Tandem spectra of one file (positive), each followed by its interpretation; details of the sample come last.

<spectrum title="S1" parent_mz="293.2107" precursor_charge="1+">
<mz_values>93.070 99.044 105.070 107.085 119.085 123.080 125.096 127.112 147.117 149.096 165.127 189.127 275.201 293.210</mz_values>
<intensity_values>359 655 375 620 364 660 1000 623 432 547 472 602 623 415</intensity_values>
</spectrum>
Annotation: The ion is C18H29O3+. Eluted at 3.4 min.
Fragment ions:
- 93.070 C7H9+
- 99.044 C5H7O2+
- 105.070 C8H9+
- 107.085 C8H11+
- 119.085 C9H11+
- 123.080 C8H11O+
- 127.112 C8H15O+
- 147.117 C11H15+
- 149.096 C10H13O+
- 165.127 C11H17O+
- 189.127 C13H17O+
- 275.201 C18H27O2+ loss of H2O
- 293.210 precursor

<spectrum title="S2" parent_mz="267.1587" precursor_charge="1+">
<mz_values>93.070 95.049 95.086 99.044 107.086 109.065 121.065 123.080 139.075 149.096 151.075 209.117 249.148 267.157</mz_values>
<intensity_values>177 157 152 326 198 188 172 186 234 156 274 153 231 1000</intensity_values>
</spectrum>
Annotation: No annotation. Eluted at 3.4 min.

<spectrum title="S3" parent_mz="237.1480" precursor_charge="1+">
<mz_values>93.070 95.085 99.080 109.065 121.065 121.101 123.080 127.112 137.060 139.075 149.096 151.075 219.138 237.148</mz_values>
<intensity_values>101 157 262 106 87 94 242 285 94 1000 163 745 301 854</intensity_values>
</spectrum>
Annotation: The ion is C14H21O3+. Eluted at 3.5 min.
Fragment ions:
- 93.070 C7H9+
- 95.085 C7H11+
- 99.080 C6H11O+
- 109.065 C7H9O+
- 121.065 C8H9O+
- 123.080 C8H11O+
- 127.112 C8H15O+
- 137.060 C8H9O2+
- 139.075 C8H11O2+ loss of C6H10O
- 149.096 C10H13O+ loss of C4H8O2
- 151.075 C9H11O2+ loss of C5H10O
- 219.138 C14H19O2+ loss of H2O
- 237.148 precursor

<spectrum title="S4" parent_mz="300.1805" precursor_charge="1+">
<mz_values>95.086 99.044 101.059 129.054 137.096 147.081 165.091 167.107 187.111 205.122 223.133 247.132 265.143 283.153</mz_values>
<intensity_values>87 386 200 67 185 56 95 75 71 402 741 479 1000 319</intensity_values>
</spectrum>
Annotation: Ion C15H26NO5+, likely [M+NH4]+ of C15H22O5; structure open. Eluted at 3.4 min.
Fragment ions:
- 95.086 C7H11+
- 99.044 C5H7O2+
- 101.059 C5H9O2+
- 129.054 C6H9O3+
- 137.096 C9H13O+
- 147.081 C10H11O+
- 165.091 C10H13O2+
- 167.107 C10H15O2+
- 187.111 C13H15O+
- 205.122 C13H17O2+ loss of C2H9NO3
- 223.133 C13H19O3+ loss of C2H7NO2
- 247.132 C15H19O3+ loss of 2 H2O + NH3
- 265.143 C15H21O4+ loss of H2O + NH3
- 283.153 C15H23O5+ loss of NH3
Structure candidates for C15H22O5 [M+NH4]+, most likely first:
- 2,5,8,11,14-Pentadecanepentone, CC(=O)CCC(=O)CCC(=O)CCC(=O)CCC(C)=O (0.13)
- something else (0.87)

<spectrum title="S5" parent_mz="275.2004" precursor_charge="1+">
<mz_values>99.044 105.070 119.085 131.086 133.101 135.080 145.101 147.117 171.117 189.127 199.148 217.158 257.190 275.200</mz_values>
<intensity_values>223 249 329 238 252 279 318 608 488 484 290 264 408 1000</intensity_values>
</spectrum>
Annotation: The ion is C18H27O2+. Eluted at 3.4 min.
Fragment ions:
- 99.044 C5H7O2+
- 105.070 C8H9+
- 119.085 C9H11+
- 131.086 C10H11+
- 133.101 C10H13+
- 135.080 C9H11O+
- 145.101 C11H13+
- 147.117 C11H15+
- 171.117 C13H15+
- 189.127 C13H17O+ loss of C5H10O
- 199.148 C15H19+ loss of C3H8O2
- 217.158 C15H21O+ loss of C3H6O
- 257.190 C18H25O+ loss of H2O
- 275.200 precursor

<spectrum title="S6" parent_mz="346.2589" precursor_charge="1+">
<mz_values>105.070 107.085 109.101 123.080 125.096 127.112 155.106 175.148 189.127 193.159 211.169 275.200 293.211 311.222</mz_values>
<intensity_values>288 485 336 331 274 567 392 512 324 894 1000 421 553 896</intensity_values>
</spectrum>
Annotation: Ion C18H36NO5+, likely [M+NH4]+ of C18H32O5; structure open. Eluted at 3.8 min.
Fragment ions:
- 105.070 C8H9+
- 107.085 C8H11+
- 109.101 C8H13+
- 123.080 C8H11O+
- 127.112 C8H15O+
- 155.106 C9H15O2+
- 175.148 C13H19+
- 189.127 C13H17O+
- 211.169 C13H23O2+
- 275.200 C18H27O2+ loss of H9NO3
- 293.211 C18H29O3+ loss of 2 H2O + NH3
- 311.222 C18H31O4+ loss of H2O + NH3

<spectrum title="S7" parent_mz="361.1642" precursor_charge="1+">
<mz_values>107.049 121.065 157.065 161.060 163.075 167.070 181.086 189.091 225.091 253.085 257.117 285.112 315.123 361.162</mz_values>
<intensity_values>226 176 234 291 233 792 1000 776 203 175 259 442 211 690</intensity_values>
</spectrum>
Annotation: No confident match or formula. Eluted at 3.4 min.

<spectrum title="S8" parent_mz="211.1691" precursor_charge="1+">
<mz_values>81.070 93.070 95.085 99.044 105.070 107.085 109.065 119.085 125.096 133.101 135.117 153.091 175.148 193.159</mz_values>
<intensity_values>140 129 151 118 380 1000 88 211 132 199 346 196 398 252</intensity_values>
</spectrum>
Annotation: Ion C13H23O2+, likely [M+H]+ of C13H22O2; structure open. Eluted at 3.3 min.
Fragment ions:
- 81.070 C6H9+
- 93.070 C7H9+
- 95.085 C7H11+
- 99.044 C5H7O2+
- 105.070 C8H9+
- 107.085 C8H11+
- 109.065 C7H9O+
- 133.101 C10H13+ loss of C3H10O2
- 135.117 C10H15+ loss of C3H8O2
- 153.091 C9H13O2+ loss of C4H10
- 175.148 C13H19+ loss of 2 H2O
- 193.159 C13H21O+ loss of H2O
Structure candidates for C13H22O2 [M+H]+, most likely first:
- CC(=O)CCC=C(C)CCC(=O)C(C)C (in silico) (0.09)
- C=C1CCC(O)C(C)(C)C1CCC(C)=O (0.07)
- 4-(4-hydroxy-2,6,6-trimethylcyclohexen-1-yl)butan-2-one, CC(=O)CCC1=C(C)CC(O)CC1(C)C (0.04)
- something else (0.80)

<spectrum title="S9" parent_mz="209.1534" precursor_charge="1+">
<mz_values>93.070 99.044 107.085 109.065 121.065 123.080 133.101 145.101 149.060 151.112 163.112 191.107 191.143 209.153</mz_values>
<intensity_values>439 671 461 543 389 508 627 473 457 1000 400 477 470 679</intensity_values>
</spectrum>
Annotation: The ion is C13H21O2+. Eluted at 3.4 min.
Fragment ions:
- 93.070 C7H9+
- 99.044 C5H7O2+
- 107.085 C8H11+
- 109.065 C7H9O+
- 121.065 C8H9O+ loss of C5H12O
- 123.080 C8H11O+ loss of C5H10O
- 133.101 C10H13+ loss of C3H8O2
- 145.101 C11H13+ loss of C2H8O2
- 151.112 C10H15O+ loss of C3H6O
- 163.112 C11H15O+ loss of C2H6O
- 191.143 C13H19O+ loss of H2O
- 209.153 precursor

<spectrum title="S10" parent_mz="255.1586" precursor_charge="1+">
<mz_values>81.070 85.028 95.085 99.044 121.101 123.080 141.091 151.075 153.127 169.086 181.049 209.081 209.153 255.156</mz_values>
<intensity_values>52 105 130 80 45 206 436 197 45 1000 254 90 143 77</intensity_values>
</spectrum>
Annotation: The ion is C14H23O4+. Eluted at 3.5 min.
Fragment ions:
- 81.070 C6H9+
- 85.028 C4H5O2+
- 95.085 C7H11+
- 99.044 C5H7O2+
- 123.080 C8H11O+
- 141.091 C8H13O2+
- 151.075 C9H11O2+
- 153.127 C10H17O+
- 169.086 C9H13O3+ loss of C5H10O
- 209.153 C13H21O2+ loss of CH2O2
- 255.156 precursor

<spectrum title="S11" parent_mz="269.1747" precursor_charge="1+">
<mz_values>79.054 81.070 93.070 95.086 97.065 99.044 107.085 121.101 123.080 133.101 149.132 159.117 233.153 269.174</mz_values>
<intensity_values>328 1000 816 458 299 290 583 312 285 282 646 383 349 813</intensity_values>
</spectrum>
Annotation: The ion is C15H25O4+. Eluted at 3.9 min.
Fragment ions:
- 79.054 C6H7+
- 81.070 C6H9+
- 93.070 C7H9+
- 95.086 C7H11+
- 97.065 C6H9O+
- 99.044 C5H7O2+
- 107.085 C8H11+
- 123.080 C8H11O+
- 133.101 C10H13+
- 149.132 C11H17+
- 159.117 C12H15+
- 233.153 C15H21O2+ loss of 2 H2O
- 269.174 precursor

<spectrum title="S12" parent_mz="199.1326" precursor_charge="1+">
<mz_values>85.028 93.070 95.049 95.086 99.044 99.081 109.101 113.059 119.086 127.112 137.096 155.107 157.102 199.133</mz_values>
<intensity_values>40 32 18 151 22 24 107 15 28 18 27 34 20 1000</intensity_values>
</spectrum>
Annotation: The ion is C11H19O3+. Eluted at 3.8 min.
Fragment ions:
- 85.028 C4H5O2+
- 93.070 C7H9+
- 95.049 C6H7O+
- 95.086 C7H11+
- 99.044 C5H7O2+
- 99.081 C6H11O+
- 109.101 C8H13+ loss of C3H6O3
- 113.059 C6H9O2+ loss of C5H10O
- 119.086 C9H11+ loss of C2H8O3
- 127.112 C8H15O+ loss of C3H4O2
- 137.096 C9H13O+ loss of C2H6O2
- 155.107 C9H15O2+ loss of C2H4O
- 199.133 precursor

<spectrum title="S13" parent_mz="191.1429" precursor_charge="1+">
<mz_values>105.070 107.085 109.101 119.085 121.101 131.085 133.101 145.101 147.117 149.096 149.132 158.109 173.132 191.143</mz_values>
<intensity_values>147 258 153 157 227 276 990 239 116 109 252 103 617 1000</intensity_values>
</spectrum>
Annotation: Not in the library, but it fragments like b-Caryophyllene oxide (C=C1CCC2OC2(C)CCC2C1CC2(C)C) offset by -30.0470 = -C2H6. Ion C13H19O+, neutral C13H18O. The scaffold is a hypothesis. Eluted at 3.6 min.
Fragment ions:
- 105.070 C8H9+ loss of C5H10O
- 107.085 C8H11+ loss of C5H8O
- 109.101 C8H13+ loss of C5H6O
- 119.085 C9H11+ loss of C4H8O
- 131.085 C10H11+ loss of C3H8O
- 133.101 C10H13+ loss of C3H6O
- 145.101 C11H13+ loss of C2H6O
- 147.117 C11H15+ loss of C2H4O
- 149.096 C10H13O+ loss of C3H6
- 149.132 C11H17+ loss of C2H2O
- 173.132 C13H17+ loss of H2O
- 191.143 precursor

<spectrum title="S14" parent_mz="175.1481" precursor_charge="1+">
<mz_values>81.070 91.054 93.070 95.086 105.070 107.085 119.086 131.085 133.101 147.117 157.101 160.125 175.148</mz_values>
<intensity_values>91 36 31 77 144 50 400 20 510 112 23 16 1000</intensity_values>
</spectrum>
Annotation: The ion is C13H19+. Eluted at 3.9 min.
Fragment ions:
- 81.070 C6H9+ loss of C7H10
- 91.054 C7H7+ loss of C6H12
- 93.070 C7H9+ loss of C6H10
- 95.086 C7H11+ loss of C6H8
- 105.070 C8H9+ loss of C5H10
- 107.085 C8H11+ loss of C5H8
- 119.086 C9H11+ loss of C4H8
- 133.101 C10H13+ loss of C3H6
- 147.117 C11H15+ loss of C2H4
- 175.148 precursor

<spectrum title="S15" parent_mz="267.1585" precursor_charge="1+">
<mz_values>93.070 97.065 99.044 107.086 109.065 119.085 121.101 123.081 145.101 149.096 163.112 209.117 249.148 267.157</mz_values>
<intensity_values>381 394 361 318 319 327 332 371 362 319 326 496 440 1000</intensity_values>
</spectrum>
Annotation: No annotation. Eluted at 3.8 min.

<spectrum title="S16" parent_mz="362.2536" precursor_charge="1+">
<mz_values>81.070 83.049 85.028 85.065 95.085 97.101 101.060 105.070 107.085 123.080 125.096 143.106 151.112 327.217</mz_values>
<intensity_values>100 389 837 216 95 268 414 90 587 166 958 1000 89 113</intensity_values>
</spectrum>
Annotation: The ion is C18H36NO6+. Eluted at 3.7 min.
Fragment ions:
- 81.070 C6H9+
- 83.049 C5H7O+
- 85.028 C4H5O2+
- 85.065 C5H9O+
- 95.085 C7H11+
- 97.101 C7H13+
- 101.060 C5H9O2+
- 105.070 C8H9+
- 107.085 C8H11+
- 123.080 C8H11O+
- 143.106 C8H15O2+
- 151.112 C10H15O+
- 327.217 C18H31O5+ loss of H2O + NH3

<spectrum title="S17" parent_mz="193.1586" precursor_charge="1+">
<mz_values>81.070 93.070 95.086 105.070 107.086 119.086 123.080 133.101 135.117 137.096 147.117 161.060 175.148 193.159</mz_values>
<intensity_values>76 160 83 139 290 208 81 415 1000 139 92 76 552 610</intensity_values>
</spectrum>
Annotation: The ion is C13H21O+. Eluted at 3.9 min.
Fragment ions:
- 81.070 C6H9+
- 93.070 C7H9+
- 95.086 C7H11+ loss of C6H10O
- 105.070 C8H9+ loss of C5H12O
- 107.086 C8H11+ loss of C5H10O
- 119.086 C9H11+ loss of C4H10O
- 123.080 C8H11O+ loss of C5H10
- 133.101 C10H13+ loss of C3H8O
- 135.117 C10H15+ loss of C3H6O
- 137.096 C9H13O+ loss of C4H8
- 147.117 C11H15+ loss of C2H6O
- 175.148 C13H19+ loss of H2O
- 193.159 precursor

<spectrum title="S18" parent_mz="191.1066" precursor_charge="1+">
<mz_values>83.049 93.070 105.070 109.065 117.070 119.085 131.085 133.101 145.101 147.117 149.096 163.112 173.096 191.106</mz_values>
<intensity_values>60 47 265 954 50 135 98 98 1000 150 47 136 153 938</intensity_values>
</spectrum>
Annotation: The ion is C12H15O2+. Eluted at 3.4 min.
Fragment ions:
- 83.049 C5H7O+
- 93.070 C7H9+ loss of C5H6O2
- 105.070 C8H9+ loss of C4H6O2
- 109.065 C7H9O+ loss of C5H6O
- 117.070 C9H9+ loss of C3H6O2
- 119.085 C9H11+ loss of C3H4O2
- 131.085 C10H11+ loss of C2H4O2
- 133.101 C10H13+ loss of C2H2O2
- 145.101 C11H13+ loss of CH2O2
- 147.117 C11H15+ loss of CO2
- 149.096 C10H13O+ loss of C2H2O
- 163.112 C11H15O+ loss of CO
- 173.096 C12H13O+ loss of H2O
- 191.106 precursor

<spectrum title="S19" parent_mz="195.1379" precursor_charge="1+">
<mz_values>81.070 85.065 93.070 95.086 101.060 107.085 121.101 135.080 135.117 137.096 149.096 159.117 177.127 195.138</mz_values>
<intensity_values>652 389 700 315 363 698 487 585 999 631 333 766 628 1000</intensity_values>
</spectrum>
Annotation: The ion is C12H19O2+. Eluted at 3.5 min.
Fragment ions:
- 81.070 C6H9+
- 85.065 C5H9O+
- 93.070 C7H9+
- 95.086 C7H11+
- 101.060 C5H9O2+ loss of C7H10
- 107.085 C8H11+ loss of C4H8O2
- 135.080 C9H11O+ loss of C3H8O
- 135.117 C10H15+ loss of C2H4O2
- 137.096 C9H13O+ loss of C3H6O
- 149.096 C10H13O+ loss of C2H6O
- 159.117 C12H15+ loss of 2 H2O
- 177.127 C12H17O+ loss of H2O
- 195.138 precursor

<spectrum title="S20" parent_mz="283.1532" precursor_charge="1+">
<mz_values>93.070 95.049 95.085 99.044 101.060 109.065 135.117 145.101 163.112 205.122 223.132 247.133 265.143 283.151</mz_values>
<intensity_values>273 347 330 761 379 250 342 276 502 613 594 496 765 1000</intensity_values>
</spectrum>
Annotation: Not annotated. Eluted at 3.4 min.

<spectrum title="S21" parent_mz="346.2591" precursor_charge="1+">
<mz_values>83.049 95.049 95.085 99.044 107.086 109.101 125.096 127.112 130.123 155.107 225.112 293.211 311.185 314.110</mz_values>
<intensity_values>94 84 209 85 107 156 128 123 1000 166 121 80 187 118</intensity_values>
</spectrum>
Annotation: Tentative composition C18H36NO5+. Eluted at 3.5 min.
Fragment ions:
- 83.049 C5H7O+
- 95.049 C6H7O+
- 95.085 C7H11+
- 99.044 C5H7O2+
- 107.086 C8H11+
- 109.101 C8H13+
- 127.112 C8H15O+
- 155.107 C9H15O2+
- 293.211 C18H29O3+ loss of 2 H2O + NH3

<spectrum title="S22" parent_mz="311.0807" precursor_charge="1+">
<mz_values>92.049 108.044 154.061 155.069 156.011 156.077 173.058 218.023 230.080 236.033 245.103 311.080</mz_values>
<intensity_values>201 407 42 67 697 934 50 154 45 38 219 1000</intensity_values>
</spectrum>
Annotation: Neutral formula C12H14N4O4S ([M+H]+); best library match Sulfadimethoxine, SMILES COc1cc(NS(=O)(=O)c2ccc(N)cc2)nc(OC)n1. No standard was run, so an isomer is possible. Eluted at 3.5 min.
Fragment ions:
- 92.049 C6H6N+ (piece *c1ccc(N)cc1)
- 108.044 C6H6NO+
- 154.061 C6H8N3O2+ (piece *Nc1cc(OC)nc(OC)n1)
- 156.011 C6H6NO2S+ (piece *S(=O)(=O)c1ccc(N)cc1)
- 156.077 C6H10N3O2+ (piece *Nc1cc(OC)nc(OC)n1)
- 218.023 C6H8N3O4S+ (piece *S(=O)(=O)Nc1cc(OC)nc(OC)n1)
- 245.103 C12H13N4O2+ loss of H2O2S
- 311.080 precursor

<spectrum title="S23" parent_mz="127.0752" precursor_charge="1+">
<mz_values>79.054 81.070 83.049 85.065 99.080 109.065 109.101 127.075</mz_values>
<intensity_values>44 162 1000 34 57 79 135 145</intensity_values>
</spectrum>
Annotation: The ion is C7H11O2+. Eluted at 3.5 min.
Fragment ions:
- 79.054 C6H7+ loss of CH4O2
- 81.070 C6H9+ loss of CH2O2
- 83.049 C5H7O+ loss of C2H4O
- 99.080 C6H11O+ loss of CO
- 109.065 C7H9O+ loss of H2O
- 127.075 precursor

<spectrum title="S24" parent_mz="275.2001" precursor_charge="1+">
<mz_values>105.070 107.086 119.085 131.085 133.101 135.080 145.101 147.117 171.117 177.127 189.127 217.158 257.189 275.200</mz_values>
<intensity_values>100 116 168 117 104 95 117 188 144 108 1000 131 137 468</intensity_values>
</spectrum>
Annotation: The ion is C18H27O2+. Eluted at 3.7 min.
Fragment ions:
- 105.070 C8H9+
- 107.086 C8H11+
- 119.085 C9H11+
- 131.085 C10H11+
- 133.101 C10H13+
- 135.080 C9H11O+
- 145.101 C11H13+
- 147.117 C11H15+
- 171.117 C13H15+
- 177.127 C12H17O+ loss of C6H10O
- 189.127 C13H17O+ loss of C5H10O
- 217.158 C15H21O+ loss of C3H6O
- 257.189 C18H25O+ loss of H2O
- 275.200 precursor

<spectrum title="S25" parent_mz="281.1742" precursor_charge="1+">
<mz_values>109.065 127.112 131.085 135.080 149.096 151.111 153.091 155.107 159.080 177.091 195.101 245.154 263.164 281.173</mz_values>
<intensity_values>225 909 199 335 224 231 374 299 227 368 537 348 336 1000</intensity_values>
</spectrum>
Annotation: The ion is C16H25O4+. Eluted at 3.7 min.
Fragment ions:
- 109.065 C7H9O+
- 127.112 C8H15O+
- 131.085 C10H11+
- 135.080 C9H11O+
- 149.096 C10H13O+
- 151.111 C10H15O+
- 153.091 C9H13O2+
- 155.107 C9H15O2+
- 177.091 C11H13O2+
- 195.101 C11H15O3+ loss of C5H10O
- 245.154 C16H21O2+ loss of 2 H2O
- 263.164 C16H23O3+ loss of H2O
- 281.173 precursor

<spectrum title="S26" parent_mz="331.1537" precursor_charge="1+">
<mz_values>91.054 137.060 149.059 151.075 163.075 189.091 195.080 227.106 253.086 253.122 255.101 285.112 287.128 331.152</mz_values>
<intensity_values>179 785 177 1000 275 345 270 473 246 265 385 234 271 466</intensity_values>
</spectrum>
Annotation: The ion is C19H23O5+. Eluted at 3.4 min.
Fragment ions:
- 91.054 C7H7+
- 137.060 C8H9O2+
- 149.059 C9H9O2+
- 151.075 C9H11O2+
- 163.075 C10H11O2+
- 189.091 C12H13O2+
- 195.080 C14H11O+
- 227.106 C15H15O2+
- 253.086 C16H13O3+ loss of C3H10O2
- 253.122 C17H17O2+ loss of C2H6O3
- 255.101 C16H15O3+ loss of C3H8O2
- 285.112 C17H17O4+ loss of C2H6O
- 287.128 C17H19O4+ loss of C2H4O
- 331.152 precursor

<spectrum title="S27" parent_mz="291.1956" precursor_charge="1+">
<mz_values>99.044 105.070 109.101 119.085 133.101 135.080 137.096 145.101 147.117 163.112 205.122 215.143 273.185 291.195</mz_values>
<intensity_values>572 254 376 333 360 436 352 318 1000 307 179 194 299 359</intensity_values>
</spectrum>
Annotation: The ion is C18H27O3+. Eluted at 3.6 min.
Fragment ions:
- 99.044 C5H7O2+
- 105.070 C8H9+
- 109.101 C8H13+
- 119.085 C9H11+
- 133.101 C10H13+
- 135.080 C9H11O+
- 137.096 C9H13O+
- 145.101 C11H13+
- 147.117 C11H15+
- 163.112 C11H15O+
- 205.122 C13H17O2+ loss of C5H10O
- 215.143 C15H19O+ loss of C3H8O2
- 273.185 C18H25O2+ loss of H2O
- 291.195 precursor

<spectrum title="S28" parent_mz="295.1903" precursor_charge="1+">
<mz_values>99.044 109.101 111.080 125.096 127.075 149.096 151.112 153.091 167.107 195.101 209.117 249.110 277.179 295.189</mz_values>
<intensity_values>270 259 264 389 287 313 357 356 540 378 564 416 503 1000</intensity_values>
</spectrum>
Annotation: The ion is C17H27O4+. Eluted at 3.5 min.
Fragment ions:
- 99.044 C5H7O2+
- 109.101 C8H13+
- 111.080 C7H11O+
- 127.075 C7H11O2+
- 149.096 C10H13O+
- 151.112 C10H15O+
- 153.091 C9H13O2+
- 167.107 C10H15O2+
- 195.101 C11H15O3+
- 209.117 C12H17O3+ loss of C5H10O
- 277.179 C17H25O3+ loss of H2O
- 295.189 precursor

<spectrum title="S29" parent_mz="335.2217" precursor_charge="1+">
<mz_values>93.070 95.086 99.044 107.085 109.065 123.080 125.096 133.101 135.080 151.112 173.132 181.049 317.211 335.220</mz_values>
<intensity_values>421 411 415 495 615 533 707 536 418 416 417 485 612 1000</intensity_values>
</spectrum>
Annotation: The ion is C20H31O4+. Eluted at 3.7 min.
Fragment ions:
- 93.070 C7H9+
- 95.086 C7H11+
- 99.044 C5H7O2+
- 107.085 C8H11+
- 109.065 C7H9O+
- 123.080 C8H11O+
- 133.101 C10H13+
- 135.080 C9H11O+
- 151.112 C10H15O+
- 173.132 C13H17+
- 181.049 C9H9O4+
- 317.211 C20H29O3+ loss of H2O
- 335.220 precursor

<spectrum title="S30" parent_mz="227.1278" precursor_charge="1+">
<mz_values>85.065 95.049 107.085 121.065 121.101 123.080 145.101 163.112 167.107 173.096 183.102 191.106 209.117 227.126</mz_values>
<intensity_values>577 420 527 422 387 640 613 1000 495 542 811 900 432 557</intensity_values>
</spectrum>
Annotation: The ion is C12H19O4+. May be an in-source fragment. Eluted at 3.7 min.
Fragment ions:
- 85.065 C5H9O+
- 95.049 C6H7O+
- 107.085 C8H11+
- 121.065 C8H9O+
- 123.080 C8H11O+
- 145.101 C11H13+ loss of CH6O4
- 163.112 C11H15O+ loss of CH2O2 + H2O
- 167.107 C10H15O2+ loss of C2H4O2
- 173.096 C12H13O+ loss of 3 H2O
- 183.102 C10H15O3+ loss of C2H4O
- 191.106 C12H15O2+ loss of 2 H2O
- 209.117 C12H17O3+ loss of H2O
- 227.126 precursor

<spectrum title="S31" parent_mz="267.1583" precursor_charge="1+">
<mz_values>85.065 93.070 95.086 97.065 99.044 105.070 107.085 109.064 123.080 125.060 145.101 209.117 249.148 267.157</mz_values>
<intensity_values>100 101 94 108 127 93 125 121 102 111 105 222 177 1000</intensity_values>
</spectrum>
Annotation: Not annotated. Eluted at 3.5 min.

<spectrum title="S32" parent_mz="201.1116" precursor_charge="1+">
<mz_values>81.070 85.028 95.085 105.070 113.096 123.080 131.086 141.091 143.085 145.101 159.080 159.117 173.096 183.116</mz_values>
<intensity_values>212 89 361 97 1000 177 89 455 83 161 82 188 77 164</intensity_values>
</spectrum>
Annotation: The ion is C10H17O4+. Eluted at 3.4 min.
Fragment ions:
- 81.070 C6H9+
- 85.028 C4H5O2+
- 95.085 C7H11+
- 105.070 C8H9+ loss of C2H8O4
- 113.096 C7H13O+ loss of C3H4O3
- 123.080 C8H11O+ loss of C2H6O3
- 141.091 C8H13O2+ loss of C2H4O2

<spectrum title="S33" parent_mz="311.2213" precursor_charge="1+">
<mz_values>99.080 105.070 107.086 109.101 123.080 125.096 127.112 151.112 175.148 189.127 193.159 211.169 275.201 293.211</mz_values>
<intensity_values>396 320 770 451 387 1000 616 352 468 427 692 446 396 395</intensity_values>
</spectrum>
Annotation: The ion is C18H31O4+. Eluted at 3.8 min.
Fragment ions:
- 99.080 C6H11O+
- 105.070 C8H9+
- 107.086 C8H11+
- 109.101 C8H13+
- 123.080 C8H11O+
- 127.112 C8H15O+
- 151.112 C10H15O+
- 175.148 C13H19+
- 193.159 C13H21O+
- 211.169 C13H23O2+
- 275.201 C18H27O2+ loss of 2 H2O
- 293.211 C18H29O3+ loss of H2O

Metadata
Study organism: Homo sapiens
Instrument: Q Exactive
Preparation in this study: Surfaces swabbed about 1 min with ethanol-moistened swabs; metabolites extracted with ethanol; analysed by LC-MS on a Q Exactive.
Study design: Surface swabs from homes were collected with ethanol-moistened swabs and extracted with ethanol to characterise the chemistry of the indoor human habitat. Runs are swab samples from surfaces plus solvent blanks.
Extract: ethanol
Setting: house
Material: surface swab
Title: Homechem LCMS data
